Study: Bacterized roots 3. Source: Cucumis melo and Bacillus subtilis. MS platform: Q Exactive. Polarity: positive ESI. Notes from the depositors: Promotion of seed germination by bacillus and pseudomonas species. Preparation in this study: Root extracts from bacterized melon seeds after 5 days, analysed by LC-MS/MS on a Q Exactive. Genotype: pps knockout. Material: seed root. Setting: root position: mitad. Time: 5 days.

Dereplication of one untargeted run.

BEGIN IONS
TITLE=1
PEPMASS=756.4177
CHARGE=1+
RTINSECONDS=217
95.0490 17 C6H7O+
97.0648 14 C6H9O+
111.0804 16 C7H11O+
119.0855 5 C9H11+
135.0799 5 C9H11O+
137.0962 5 C9H13O+
145.1008 6 C11H13+
149.0958 5 C10H13O+
159.1169 6 C12H15+
161.0956 13 C11H13O+
161.1325 6 C12H17+
163.1118 5 C11H15O+
184.0729 46 C9H12O4+•
189.1267 4 C13H17O+
283.2037 4
421.2723 4
445.2685 4
463.2824 31
481.2932 100
499.3061 25 C30H43O6+
END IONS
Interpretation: Level 4: C38H62NO14+.

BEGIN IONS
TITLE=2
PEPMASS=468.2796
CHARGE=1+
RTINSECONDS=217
81.0337 5 C5H5O+
83.0857 9 C6H11+
85.0283 100 C4H5O2+
97.0282 59 C5H5O2+
103.0401 6
115.0386 33 C5H7O3+
127.0384 45 C6H7O3+
133.0494 27 C5H9O4+
145.0493 63 C6H9O4+
163.0605 8 C6H11O5+
169.0219 5
241.0702 11 C11H13O6+
259.0816 10
365.3648 5
430.6501 5
END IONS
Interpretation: Ion C21H42NO10+, likely [M+NH4]+ of C21H38O10; structure open. (p = 0.97)

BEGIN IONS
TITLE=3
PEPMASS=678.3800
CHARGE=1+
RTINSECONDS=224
95.0491 33 C6H7O+
97.0648 20 C6H9O+
107.0855 5 C8H11+
111.0803 11 C7H11O+
119.0854 9 C9H11+
145.1009 5 C11H13+
147.1167 15 C11H15+
149.0962 5 C10H13O+
151.1112 4 C10H15O+
157.1020 8
159.1165 9 C12H15+
161.0957 18 C11H13O+
161.1323 10 C12H17+
163.1108 9 C11H15O+
171.1165 10 C13H15+
175.1113 11 C12H15O+
185.1320 4 C14H17+
187.1113 5 C13H15O+
189.1268 20 C13H17O+
199.1472 8 C15H19+
223.1482 4 C17H19+
231.1016 5 C14H15O3+
241.1588 10 C17H21O+
265.1936 9 C20H25+
325.2162 4 C22H29O2+
403.2628 11
419.2571 4
421.2724 4 C28H37O3+
439.2827 9 C28H39O4+
445.2737 5
463.2837 44
481.2936 100 C30H41O5+ (C6H15NO6 lost)
END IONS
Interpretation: Ion C36H56NO11+, likely [M+NH4]+ of C36H52O11; structure open. (p = 0.99)

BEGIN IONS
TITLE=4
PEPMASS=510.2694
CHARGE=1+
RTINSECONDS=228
85.0283 12 C4H5O2+
97.0280 4 C5H5O2+
109.1009 5 C8H13+
145.0488 6 C6H9O4+
157.1010 6 C12H13+
180.0864 6 C6H14NO5+
203.1061 42 C13H15O2+
215.1049 4
239.1796 14 C18H23+
285.1842 100 C19H25O2+
348.2180 9 C20H30NO4+ (C6H10O5 lost)
END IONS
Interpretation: Ion C26H40NO9+, likely [M+NH4]+ of C26H36O9; structure open. (p = 0.99).
Possible structures for C26H36O9 [M+NH4]+ (probability): CC(C(=O)O)c1ccc2c(c1)CCC1C(C)(C(=O)OC3OC(CO)C(O)C(O)C3O)CCCC21C (in silico) 19%; none of these 81%

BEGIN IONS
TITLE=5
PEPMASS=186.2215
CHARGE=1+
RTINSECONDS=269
84.9598 14
85.1012 31 C6H13+ (C6H15N lost)
85.9967 2
99.0811 2
102.9702 2
186.2212 100 C12H28N+ precursor
END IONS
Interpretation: Ion formula C12H28N+; adduct and structure open. (p = 0.99)

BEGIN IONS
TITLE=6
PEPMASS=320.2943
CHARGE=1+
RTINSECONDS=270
80.9476 2
83.0855 7 C6H11+
91.0541 40 C7H7+
97.1013 8 C7H13+
111.1165 5 C8H15+
136.1118 28 C9H14N+ (C12H24O lost)
183.1740 12 C12H23O+ (C9H15N lost)
212.2365 6 C14H30N+ (C7H8O lost)
228.2320 5 C14H30NO+ (C7H8 lost)
320.2939 100 C21H38NO+ precursor
END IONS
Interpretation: Ion C21H38NO+, likely [M]+ of C21H38NO; structure open. (p = 0.71)

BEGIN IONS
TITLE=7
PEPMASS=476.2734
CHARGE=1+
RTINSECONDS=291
79.0542 9 C6H7+
81.0699 15 C6H9+
91.0541 7 C7H7+
93.0697 13 C7H9+
95.0852 16 C7H11+
98.9840 6 H4O4P+
105.0698 7 C8H9+
107.0852 10 C8H11+
109.1012 9 C8H13+
119.0853 52 C9H11+
121.1009 9 C9H13+
133.1010 6 C10H13+
135.0801 11 C9H11O+
135.1168 6 C10H15+
147.1167 4 C11H15+
261.2200 10 C18H29O+
304.2634 9 C20H34NO+ (C3H9O6P lost)
335.2574 100 C21H35O3+ (C2H8NO4P lost)
END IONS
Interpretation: Ion formula C23H43NO7P+; adduct and structure open. (p = 1.00)

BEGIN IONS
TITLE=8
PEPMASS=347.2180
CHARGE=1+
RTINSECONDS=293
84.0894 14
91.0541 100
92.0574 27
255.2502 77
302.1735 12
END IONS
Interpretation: Unknown.

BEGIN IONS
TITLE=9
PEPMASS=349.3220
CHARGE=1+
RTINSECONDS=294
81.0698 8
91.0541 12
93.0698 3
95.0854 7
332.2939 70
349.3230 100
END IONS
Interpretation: Not annotated.

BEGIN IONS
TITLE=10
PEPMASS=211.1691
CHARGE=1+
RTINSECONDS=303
81.0700 6 C6H9+ (C7H14O2 lost)
83.0855 19 C6H11+ (C7H12O2 lost)
93.0699 5 C7H9+ (C6H14O2 lost)
95.0857 5 C7H11+ (C6H12O2 lost)
97.0646 14 C6H9O+ (C7H14O lost)
99.0439 91 C5H7O2+ (C8H16 lost)
101.0960 59 C6H13O+ (C7H10O lost)
109.0646 7 C7H9O+ (C6H14O lost)
109.0758 7
109.1009 6 C8H13+ (C5H10O2 lost)
111.0802 100 C7H11O+ (C6H12O lost)
127.0755 6 C7H11O2+ (C6H12 lost)
128.9508 5
137.0960 7 C9H13O+ (C4H10O lost)
146.9611 5
152.0066 7
152.0814 8
155.1066 6 C9H15O2+ (C4H8 lost)
165.1635 5 C12H21+ (CH2O2 lost)
193.1587 26 C13H21O+ (H2O lost)
211.1688 76 C13H23O2+ precursor
END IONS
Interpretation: Ion formula C13H23O2+; adduct and structure open. (p = 1.00)

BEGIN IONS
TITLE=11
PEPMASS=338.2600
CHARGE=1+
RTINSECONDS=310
91.0542 70 C7H7+
210.2219 10 C14H28N+ (C7H9Cl lost)
212.2371 9 C14H30N+ (C7H7Cl lost)
246.1978 23 C14H29ClN+ (C7H8 lost)
302.2839 10 C21H36N+ (HCl lost)
338.2603 100 C21H37ClN+ precursor
END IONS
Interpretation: Ion formula C21H37ClN+; adduct and structure open. (p = 1.00)

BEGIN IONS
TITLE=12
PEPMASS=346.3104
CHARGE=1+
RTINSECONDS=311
91.0542 19 C7H7+
95.0854 13 C7H11+
136.1118 9 C9H14N+
211.2054 100 C14H27O+ (C9H13N lost)
254.2469 6 C16H32NO+ (C7H8 lost)
346.3098 69 C23H40NO+ precursor
END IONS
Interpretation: Ion C23H40NO+, likely [M]+ of C23H40NO; structure open. (p = 0.98).
Possible structures for C23H40NO [M]+ (probability): CCCCCCCCCCC(=O)CCC[N+](C)(C)Cc1ccccc1 (in silico) 17%; none of these 83%

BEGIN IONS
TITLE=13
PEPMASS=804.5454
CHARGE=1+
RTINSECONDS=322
81.0700 5 C6H9+
86.0965 58 C5H12N+
93.0700 5 C7H9+
121.1006 5 C9H13+
146.9816 100 C2H5NaO4P+
184.0734 33
463.2250 5
556.9717 5
599.5024 8
621.4840 51
745.4747 24 C41H71NaO8P+ (C3H9N lost)
804.5465 23 C44H80NNaO8P+ precursor
END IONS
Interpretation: Ion C44H80NNaO8P+, likely [M+Na]+ of C44H80NO8P; structure open. (p = 0.94)

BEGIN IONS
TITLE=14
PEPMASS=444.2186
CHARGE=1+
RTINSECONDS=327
120.0442 8 C7H6NO+
178.0322 11 C9H8NOS+
190.0318 100 C10H8NOS+
208.0424 46 C10H10NO2S+
426.2096 60 C25H32NO3S+ (H2O lost)
END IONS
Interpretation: Ion C25H34NO4S+, likely [M+H]+ of C25H33NO4S; structure open. (p = 0.97)

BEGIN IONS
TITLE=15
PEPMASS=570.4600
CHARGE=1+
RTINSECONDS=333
85.1011 15 C6H13+
89.0596 100 C4H9O2+
97.1011 6 C7H13+
117.0911 5 C6H13O2+
133.0858 49 C6H13O3+
177.1117 15 C8H17O4+
271.2628 4 C17H35O2+
371.2277 6 C16H35O9+ (C13H29N lost)
553.4272 7
END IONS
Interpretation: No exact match. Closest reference: Polidocanol, CCCCCCCCCCCCOCCOCCOCCOCCOCCOCCOCCOCCOCCO ([M+NH4]+ 600.4681), shifted by -30.0106 (-CH2O). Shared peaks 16, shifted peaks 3. Likely C29H60O9, observed as [M+NH4]+. The formula is firmer than the structure.

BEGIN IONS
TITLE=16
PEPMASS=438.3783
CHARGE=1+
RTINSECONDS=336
85.1012 19 C6H13+
89.0597 100
133.0857 66
177.1119 12
239.1488 29 C10H23O6+ (C13H29N lost)
421.3535 22 C23H49O6+ (NH3 lost)
END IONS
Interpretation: Ion C23H52NO6+, likely [M+NH4]+ of C23H48O6; structure open. (p = 0.98).
Possible structures for C23H48O6 [M+NH4]+ (probability): 2-[2-[2-[2-(2-tridecoxyethoxy)ethoxy]ethoxy]ethoxy]ethanol, CCCCCCCCCCCCCOCCOCCOCCOCCOCCO 30%; none of these 70%

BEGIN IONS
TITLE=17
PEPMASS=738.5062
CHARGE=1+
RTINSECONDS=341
79.0545 21 C6H7+
81.0699 38 C6H9+
83.0856 6 C6H11+
91.0545 10 C7H7+
93.0697 32 C7H9+
95.0855 30 C7H11+
107.0854 12 C8H11+
109.1011 20 C8H13+
119.0850 8 C9H11+
121.1008 20 C9H13+
135.1165 8 C10H15+
138.1030 5
145.1004 5 C11H13+
169.0264 5 C4H10O5P+
298.8132 5
306.2759 5
335.2564 8 C21H35O3+
595.4720 37 C39H63O4+ (C2H10NO4P lost)
597.4869 100 C39H65O4+ (C2H8NO4P lost)
END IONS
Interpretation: Ion formula C41H73NO8P+; adduct and structure open. (p = 1.00)

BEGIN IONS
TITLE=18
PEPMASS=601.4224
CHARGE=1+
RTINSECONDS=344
79.0544 12 C6H7+
81.0699 41 C6H9+
83.0853 7 C6H11+
85.1014 8 C6H13+
91.0542 7 C7H7+
93.0700 42 C7H9+
95.0855 44 C7H11+
97.0648 6 C6H9O+
105.0700 14 C8H9+
107.0855 23 C8H11+
109.1011 14 C8H13+
119.0856 41 C9H11+
121.1013 34 C9H13+
123.0802 8 C8H11O+
123.1170 6 C9H15+
131.0846 9 C10H11+
133.1010 11 C10H13+
135.1170 13 C10H15+
137.0956 10 C9H13O+
143.0848 8 C11H11+
145.1009 29 C11H13+
147.0803 13 C10H11O+
151.0756 9 C9H11O2+
157.1011 22 C12H13+
159.1168 12 C12H15+
161.1321 6 C12H17+
165.0911 66 C10H13O2+
171.1164 12 C13H15+
183.1171 9 C14H15+
196.2310 6
197.1327 8 C15H17+
203.1435 29 C14H19O+
221.1535 100 C14H21O2+
247.1707 6
353.2423 7
521.3594 13 C34H49O4+ (C6H8 lost)
END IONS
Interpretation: Ion formula C40H57O4+; adduct and structure open. Likely class: Prenol lipids. (p = 1.00)
